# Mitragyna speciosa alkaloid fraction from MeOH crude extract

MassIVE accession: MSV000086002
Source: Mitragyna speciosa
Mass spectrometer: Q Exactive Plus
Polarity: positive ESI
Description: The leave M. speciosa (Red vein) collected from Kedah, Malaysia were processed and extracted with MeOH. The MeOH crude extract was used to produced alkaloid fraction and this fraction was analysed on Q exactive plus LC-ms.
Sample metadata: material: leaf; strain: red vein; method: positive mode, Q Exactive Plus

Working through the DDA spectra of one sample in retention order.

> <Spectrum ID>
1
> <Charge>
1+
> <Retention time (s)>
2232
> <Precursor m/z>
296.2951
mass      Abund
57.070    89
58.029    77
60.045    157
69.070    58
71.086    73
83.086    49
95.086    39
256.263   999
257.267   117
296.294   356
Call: The ion is C19H38NO+. Estimated probability 0.99.
Peak formulas, by exact mass: 57.070: C4H9+ | 58.029: C2H4NO+ | 60.045: C2H6NO+ | 69.070: C5H9+ | 71.086: C5H11+ | 83.086: C6H11+ | 256.263: C16H34NO+ (loss of C3H4) | 296.294: C19H38NO+ (precursor)

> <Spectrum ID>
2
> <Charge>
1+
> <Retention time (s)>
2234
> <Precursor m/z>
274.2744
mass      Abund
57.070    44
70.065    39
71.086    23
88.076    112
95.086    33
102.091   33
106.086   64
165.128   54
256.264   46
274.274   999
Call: The ion is C16H36NO2+. Estimated probability 1.00.
Peak formulas, by exact mass: 57.070: C4H9+ | 71.086: C5H11+ | 95.086: C7H11+ | 256.264: C16H34NO+ (loss of H2O) | 274.274: C16H36NO2+ (precursor)

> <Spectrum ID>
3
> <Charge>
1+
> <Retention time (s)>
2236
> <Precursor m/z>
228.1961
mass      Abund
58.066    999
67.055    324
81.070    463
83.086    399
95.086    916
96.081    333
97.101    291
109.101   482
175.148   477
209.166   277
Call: The ion is C13H26NO2+. Estimated probability 1.00.
Peak formulas, by exact mass: 67.055: C5H7+ | 81.070: C6H9+ | 83.086: C6H11+ | 95.086: C7H11+ | 97.101: C7H13+ | 109.101: C8H13+ | 175.148: C13H19+ (loss of 2 H2O + NH3)

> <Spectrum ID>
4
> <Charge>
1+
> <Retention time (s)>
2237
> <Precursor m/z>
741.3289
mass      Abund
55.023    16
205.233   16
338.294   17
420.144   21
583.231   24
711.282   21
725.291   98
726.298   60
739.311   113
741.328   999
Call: No confident match or formula.

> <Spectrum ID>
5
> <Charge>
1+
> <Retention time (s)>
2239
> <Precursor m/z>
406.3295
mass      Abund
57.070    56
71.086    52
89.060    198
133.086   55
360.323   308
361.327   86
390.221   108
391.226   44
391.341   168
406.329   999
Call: C23H45NNaO3+; most likely C23H45NO3 as [M+Na]+. No structure assigned. Another ion of the same compound would help confirm this. Estimated probability 0.92.
Peak formulas, by exact mass: 57.070: C4H9+ | 71.086: C5H11+ | 360.323: C22H43NNaO+ (loss of CH2O2) | 406.329: C23H45NNaO3+ (precursor)

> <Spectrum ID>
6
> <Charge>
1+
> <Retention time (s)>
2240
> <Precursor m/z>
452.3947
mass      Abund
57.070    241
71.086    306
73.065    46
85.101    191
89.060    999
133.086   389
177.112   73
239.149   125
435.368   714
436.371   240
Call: C24H54NO6+; most likely C24H50O6 as [M+NH4]+. No structure assigned. Class: Organooxygen compounds. Estimated probability 0.98.
Chance of each structure for C24H50O6 [M+NH4]+: 0.50 CCCCCCCCCCCCCCOCCOCCOCCOCCOCCO | 0.50 not listed
Peak formulas, by exact mass: 57.070: C4H9+ | 71.086: C5H11+ | 73.065: C4H9O+ | 85.101: C6H13+ | 239.149: C10H23O6+ | 435.368: C24H51O6+ (loss of NH3)

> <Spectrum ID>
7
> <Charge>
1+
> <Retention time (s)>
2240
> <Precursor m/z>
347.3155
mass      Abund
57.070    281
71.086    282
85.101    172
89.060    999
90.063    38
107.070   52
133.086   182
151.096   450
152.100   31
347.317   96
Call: C20H43O4+; most likely C20H42O4 as [M+H]+. No structure assigned. Class: Organooxygen compounds. Estimated probability 0.98.
Chance of each structure for C20H42O4 [M+H]+: 0.55 2-[2-(2-tetradecoxyethoxy)ethoxy]ethanol, CCCCCCCCCCCCCCOCCOCCOCCO | 0.45 not listed
Peak formulas, by exact mass: 57.070: C4H9+ | 71.086: C5H11+ | 85.101: C6H13+ | 107.070: C4H11O3+ | 151.096: C6H15O4+ | 347.317: C20H43O4+ (precursor)

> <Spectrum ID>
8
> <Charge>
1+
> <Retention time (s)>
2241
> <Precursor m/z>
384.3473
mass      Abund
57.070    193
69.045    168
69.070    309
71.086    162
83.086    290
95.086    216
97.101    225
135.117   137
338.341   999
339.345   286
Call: C23H46NO3+; most likely C23H45NO3 as [M+H]+. No structure assigned. Estimated probability 0.98.
Peak formulas, by exact mass: 57.070: C4H9+ | 69.070: C5H9+ | 71.086: C5H11+ | 83.086: C6H11+ | 95.086: C7H11+ | 97.101: C7H13+ | 135.117: C10H15+ | 338.341: C22H44NO+ (loss of CH2O2)

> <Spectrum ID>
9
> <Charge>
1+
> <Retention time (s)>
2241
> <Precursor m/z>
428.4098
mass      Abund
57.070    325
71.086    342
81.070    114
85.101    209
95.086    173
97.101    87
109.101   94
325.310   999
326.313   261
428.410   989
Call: The ion is C26H54NO3+. Estimated probability 0.94.
Peak formulas, by exact mass: 57.070: C4H9+ | 71.086: C5H11+ | 81.070: C6H9+ | 85.101: C6H13+ | 95.086: C7H11+ | 97.101: C7H13+ | 109.101: C8H13+ | 325.310: C21H41O2+ | 428.410: C26H54NO3+ (precursor)

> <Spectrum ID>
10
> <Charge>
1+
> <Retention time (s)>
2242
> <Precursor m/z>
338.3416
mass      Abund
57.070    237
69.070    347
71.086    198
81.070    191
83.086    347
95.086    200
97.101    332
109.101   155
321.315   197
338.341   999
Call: Lipid FA 22:1 amide (C22H43NO, [M+H]+), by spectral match. (fatty acid amide) Co-elutes with 8, which gives this ion as a fragment: possibly formed in the source.
Peak formulas, by exact mass: 57.070: C4H9+ | 69.070: C5H9+ | 71.086: C5H11+ | 81.070: C6H9+ | 83.086: C6H11+ | 95.086: C7H11+ | 97.101: C7H13+ | 109.101: C8H13+ | 321.315: C22H41O+ (loss of NH3) | 338.341: C22H44NO+ (precursor)

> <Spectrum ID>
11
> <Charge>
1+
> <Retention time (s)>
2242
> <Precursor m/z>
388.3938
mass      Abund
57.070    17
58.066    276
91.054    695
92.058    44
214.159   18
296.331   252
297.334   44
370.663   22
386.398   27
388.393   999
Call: [M]+ of C27H50N: N-Benzyldimethylstearyl ammonium, CCCCCCCCCCCCCCCCCC[N+](C)(C)Cc1ccccc1, or an isomer much like it. Class: Benzene and substituted derivatives. Estimated probability 0.95.
Chance of each structure for C27H50N [M]+: 0.95 N-Benzyldimethylstearyl ammonium, CCCCCCCCCCCCCCCCCC[N+](C)(C)Cc1ccccc1 | 0.05 not listed
Peak formulas, by exact mass: 58.066: C3H8N+ | 91.054: C7H7+ | 296.331: C20H42N+ (loss of C7H8) | 388.393: C27H50N+ (precursor)

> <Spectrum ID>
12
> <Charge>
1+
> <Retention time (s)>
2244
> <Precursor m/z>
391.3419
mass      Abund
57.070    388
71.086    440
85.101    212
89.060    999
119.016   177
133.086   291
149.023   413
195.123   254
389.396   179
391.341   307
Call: The ion is C22H47O5+. Class: Organooxygen compounds. Estimated probability 0.98.
Peak formulas, by exact mass: 57.070: C4H9+ | 71.086: C5H11+ | 85.101: C6H13+ | 195.123: C8H19O5+ | 391.341: C22H47O5+ (precursor)

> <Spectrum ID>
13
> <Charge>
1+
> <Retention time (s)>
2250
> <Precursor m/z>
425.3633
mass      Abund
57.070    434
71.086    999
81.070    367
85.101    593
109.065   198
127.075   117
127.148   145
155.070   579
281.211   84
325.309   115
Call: C26H49O4+; most likely C26H48O4 as [M+H]+. No structure assigned. Estimated probability 0.92.
Chance of each structure for C26H48O4 [M+H]+: 0.39 DINCH, CC(C)CCCCCCOC(=O)C1CCCCC1C(=O)OCCCCCCC(C)C | 0.10 CC(C)CCCCCCCCCCCCCCCOC(=O)C1CCCCC1C(=O)O | 0.51 not listed
Peak formulas, by exact mass: 57.070: C4H9+ | 71.086: C5H11+ | 81.070: C6H9+ | 85.101: C6H13+ | 109.065: C7H9O+ | 127.075: C7H11O2+ | 127.148: C9H19+ | 155.070: C8H11O3+ | 281.211: C17H29O3+ | 325.309: C21H41O2+

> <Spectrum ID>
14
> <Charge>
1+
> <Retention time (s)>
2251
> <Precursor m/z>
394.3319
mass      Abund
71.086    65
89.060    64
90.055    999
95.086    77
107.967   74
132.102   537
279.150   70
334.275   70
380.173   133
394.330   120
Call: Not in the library, but it fragments like FA 21:1 amide of alanine offset by -2.0157 = -H2. That gives C24H43NO3 ([M+H]+). Most simply two fewer hydrogens (one more ring or double bond), position undetermined. The scaffold is a hypothesis.
Peak formulas, by exact mass: 90.055: C3H8NO2+ | 95.086: C7H11+ | 132.102: C6H14NO2+ | 334.275: C21H36NO2+ (loss of C3H8O) | 394.330: C24H44NO3+ (precursor)

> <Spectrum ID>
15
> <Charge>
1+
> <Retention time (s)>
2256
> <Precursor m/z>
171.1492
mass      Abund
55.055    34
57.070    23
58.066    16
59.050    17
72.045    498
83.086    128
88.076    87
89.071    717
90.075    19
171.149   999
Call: C9H19N2O+; most likely C9H18N2O as [M+H]+. No structure assigned. Estimated probability 0.89.
Chance of each structure for C9H18N2O [M+H]+: 0.14 3-Cyclohexyl-1,1-dimethylurea, CN(C)C(=O)NC1CCCCC1 | 0.86 not listed
Peak formulas, by exact mass: 55.055: C4H7+ | 72.045: C3H6NO+ (loss of C6H13N) | 83.086: C6H11+ (loss of C3H8N2O) | 88.076: C4H10NO+ (loss of C5H9N) | 89.071: C3H9N2O+ (loss of C6H10) | 171.149: C9H19N2O+ (precursor)

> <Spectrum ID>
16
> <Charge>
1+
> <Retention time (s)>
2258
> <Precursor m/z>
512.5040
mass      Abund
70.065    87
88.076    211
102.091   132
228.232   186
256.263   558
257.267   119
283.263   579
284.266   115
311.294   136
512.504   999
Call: The ion is C32H66NO3+. Estimated probability 0.99.
Peak formulas, by exact mass: 70.065: C4H8N+ | 88.076: C4H10NO+ | 102.091: C5H12NO+ | 228.232: C14H30NO+ | 256.263: C16H34NO+ | 283.263: C18H35O2+ | 311.294: C20H39O2+ | 512.504: C32H66NO3+ (precursor)

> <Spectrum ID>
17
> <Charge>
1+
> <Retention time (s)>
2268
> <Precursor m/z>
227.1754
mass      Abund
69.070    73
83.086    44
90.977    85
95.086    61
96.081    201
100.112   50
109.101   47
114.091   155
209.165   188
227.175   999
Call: Ion formula probably C12H23N2O2+. Estimated probability 0.86.
Peak formulas, by exact mass: 69.070: C5H9+ | 83.086: C6H11+ | 95.086: C7H11+ | 96.081: C6H10N+ | 100.112: C6H14N+ | 109.101: C8H13+ | 114.091: C6H12NO+ | 209.165: C12H21N2O+ (loss of H2O) | 227.175: C12H23N2O2+ (precursor)

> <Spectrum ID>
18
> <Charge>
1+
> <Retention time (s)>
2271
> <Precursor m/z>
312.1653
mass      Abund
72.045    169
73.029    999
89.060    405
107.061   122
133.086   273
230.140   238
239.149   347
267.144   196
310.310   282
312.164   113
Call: The ion is C12H26NO8+. Estimated probability 0.91.
Peak formulas, by exact mass: 73.029: C3H5O2+ | 89.060: C4H9O2+ | 133.086: C6H13O3+ | 230.140: C11H20NO4+ (loss of CH6O4) | 239.149: C10H23O6+ (loss of C2H3NO2) | 267.144: C11H23O7+ (loss of CH3NO) | 312.164: C12H26NO8+ (precursor)

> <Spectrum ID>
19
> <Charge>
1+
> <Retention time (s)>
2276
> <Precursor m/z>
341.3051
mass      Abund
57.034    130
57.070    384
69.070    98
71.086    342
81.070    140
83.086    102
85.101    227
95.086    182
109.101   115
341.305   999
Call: The ion is C21H41O3+. Class: Glycerolipids. May be an in-source fragment. Estimated probability 1.00.
Peak formulas, by exact mass: 57.034: C3H5O+ | 57.070: C4H9+ | 69.070: C5H9+ | 71.086: C5H11+ | 81.070: C6H9+ | 83.086: C6H11+ | 85.101: C6H13+ | 95.086: C7H11+ | 109.101: C8H13+ | 341.305: C21H41O3+ (precursor)

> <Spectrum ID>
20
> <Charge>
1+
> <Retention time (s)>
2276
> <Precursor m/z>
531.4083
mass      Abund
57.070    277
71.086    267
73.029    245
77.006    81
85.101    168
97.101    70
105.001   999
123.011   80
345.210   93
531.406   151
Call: [M+H]+ of C30H58O5S; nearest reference CCCCCCCCCCCCOC(=O)CCSCCC(=O)OCCCCCCC(O)CCCCC, or a close isomer. Chain, branch and double-bond positions are not determined. Compound class: Organic acids and derivatives / Carboxylic acids and derivatives.
Peak formulas, by exact mass: 71.086: C5H11+ | 73.029: C3H5O2+ | 77.006: C2H5OS+ | 85.101: C6H13+ | 97.101: C7H13+ | 105.001: C3H5O2S+ | 123.011: C3H7O3S+ | 345.210: C18H33O4S+ | 531.406: C30H59O5S+ (precursor)

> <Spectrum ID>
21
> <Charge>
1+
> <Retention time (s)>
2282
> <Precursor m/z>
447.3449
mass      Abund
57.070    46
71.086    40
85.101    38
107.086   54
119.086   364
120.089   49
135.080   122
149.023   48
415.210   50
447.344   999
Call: C26H48NaO4+; most likely C26H48O4 as [M+Na]+. No structure assigned. Another ion of the same compound would help confirm this. Estimated probability 0.91.
Peak formulas, by exact mass: 57.070: C4H9+ | 71.086: C5H11+ | 85.101: C6H13+ | 107.086: C8H11+ | 119.086: C9H11+ | 135.080: C9H11O+ | 447.344: C26H48NaO4+ (precursor)

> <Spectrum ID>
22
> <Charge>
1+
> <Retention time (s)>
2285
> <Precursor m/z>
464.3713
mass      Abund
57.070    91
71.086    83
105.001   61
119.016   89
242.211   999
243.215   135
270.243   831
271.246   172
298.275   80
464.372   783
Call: The ion is C26H51NNaO4+. Another ion of the same compound would help confirm this. Estimated probability 0.95.
Peak formulas, by exact mass: 57.070: C4H9+ | 71.086: C5H11+ | 242.211: C14H28NO2+ | 270.243: C16H32NO2+ | 298.275: C18H36NO2+ | 464.372: C26H51NNaO4+ (precursor)

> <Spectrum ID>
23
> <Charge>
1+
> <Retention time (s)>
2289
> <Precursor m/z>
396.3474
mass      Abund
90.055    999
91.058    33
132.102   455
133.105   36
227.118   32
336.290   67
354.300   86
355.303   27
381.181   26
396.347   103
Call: C24H46NO3+; most likely C24H45NO3 as [M+H]+. No structure assigned. Class: Carboxylic acids and derivatives. Estimated probability 0.95.
Peak formulas, by exact mass: 90.055: C3H8NO2+ | 132.102: C6H14NO2+ | 336.290: C21H38NO2+ (loss of C3H8O) | 354.300: C21H40NO3+ (loss of C3H6) | 396.347: C24H46NO3+ (precursor)

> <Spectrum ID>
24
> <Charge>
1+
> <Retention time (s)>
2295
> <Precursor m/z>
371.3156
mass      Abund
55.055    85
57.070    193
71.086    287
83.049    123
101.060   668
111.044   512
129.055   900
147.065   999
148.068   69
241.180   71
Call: Level 2: Di(2-ethylhexyl) adipate | C22H42O4 | [M+H]+ | CCCCC(CC)COC(=O)CCCCC(=O)OCC(CC)CCCC. Compound class: Fatty Acyls.
Peak formulas, by exact mass: 55.055: C4H7+ | 57.070: C4H9+ from *CCCC | 71.086: C5H11+ | 83.049: C5H7O+ | 101.060: C5H9O2+ | 111.044: C6H7O2+ | 129.055: C6H9O3+ | 147.065: C6H11O4+ | 241.180: C14H25O3+ from *C(=O)CCCCC(=O)OCC(CC)CCCC

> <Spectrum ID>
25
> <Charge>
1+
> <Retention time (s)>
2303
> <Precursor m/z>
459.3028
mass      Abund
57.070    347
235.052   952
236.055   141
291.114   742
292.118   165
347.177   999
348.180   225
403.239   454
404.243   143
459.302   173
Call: The ion is C28H44O3P+. Class: Benzene and substituted derivatives. Estimated probability 0.98.
Peak formulas, by exact mass: 57.070: C4H9+ | 235.052: C12H12O3P+ | 291.114: C16H20O3P+ | 347.177: C20H28O3P+ | 403.239: C24H36O3P+ (loss of C4H8) | 459.302: C28H44O3P+ (precursor)

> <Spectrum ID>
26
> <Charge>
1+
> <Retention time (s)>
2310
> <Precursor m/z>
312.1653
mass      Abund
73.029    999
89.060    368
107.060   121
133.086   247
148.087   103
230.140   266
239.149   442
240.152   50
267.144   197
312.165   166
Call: The ion is C12H26NO8+. Estimated probability 0.91.
Peak formulas, by exact mass: 73.029: C3H5O2+ | 89.060: C4H9O2+ | 133.086: C6H13O3+ | 230.140: C11H20NO4+ (loss of CH6O4) | 239.149: C10H23O6+ (loss of C2H3NO2) | 267.144: C11H23O7+ (loss of CH3NO) | 312.165: C12H26NO8+ (precursor)

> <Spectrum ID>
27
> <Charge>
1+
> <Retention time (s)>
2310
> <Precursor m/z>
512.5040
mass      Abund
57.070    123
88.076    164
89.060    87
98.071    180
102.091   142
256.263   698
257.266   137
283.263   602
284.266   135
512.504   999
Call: The ion is C32H66NO3+. Estimated probability 0.99.
Peak formulas, by exact mass: 57.070: C4H9+ | 88.076: C4H10NO+ | 102.091: C5H12NO+ | 256.263: C16H34NO+ | 283.263: C18H35O2+ | 512.504: C32H66NO3+ (precursor)

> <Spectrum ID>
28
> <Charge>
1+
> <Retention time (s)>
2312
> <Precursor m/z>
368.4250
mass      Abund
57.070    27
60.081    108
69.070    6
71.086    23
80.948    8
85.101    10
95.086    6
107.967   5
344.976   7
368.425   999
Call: The ion is C25H54N+. Class: Organonitrogen compounds. Estimated probability 0.99.
Peak formulas, by exact mass: 57.070: C4H9+ | 60.081: C3H10N+ | 69.070: C5H9+ | 71.086: C5H11+ | 85.101: C6H13+ | 368.425: C25H54N+ (precursor)

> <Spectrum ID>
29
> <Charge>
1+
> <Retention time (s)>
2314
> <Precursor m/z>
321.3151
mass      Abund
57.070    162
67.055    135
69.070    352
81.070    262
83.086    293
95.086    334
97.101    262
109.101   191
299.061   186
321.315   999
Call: The ion is C22H41O+. Class: Fatty Acyls. Estimated probability 1.00.
Peak formulas, by exact mass: 57.070: C4H9+ | 67.055: C5H7+ | 69.070: C5H9+ | 81.070: C6H9+ | 83.086: C6H11+ | 95.086: C7H11+ | 97.101: C7H13+ | 109.101: C8H13+ | 321.315: C22H41O+ (precursor)

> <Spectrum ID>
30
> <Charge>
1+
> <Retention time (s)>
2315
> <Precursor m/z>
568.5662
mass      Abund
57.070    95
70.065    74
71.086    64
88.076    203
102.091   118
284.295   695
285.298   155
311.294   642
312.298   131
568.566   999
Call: The ion is C36H74NO3+. Estimated probability 0.97.
Peak formulas, by exact mass: 57.070: C4H9+ | 71.086: C5H11+ | 284.295: C18H38NO+ | 311.294: C20H39O2+ | 568.566: C36H74NO3+ (precursor)
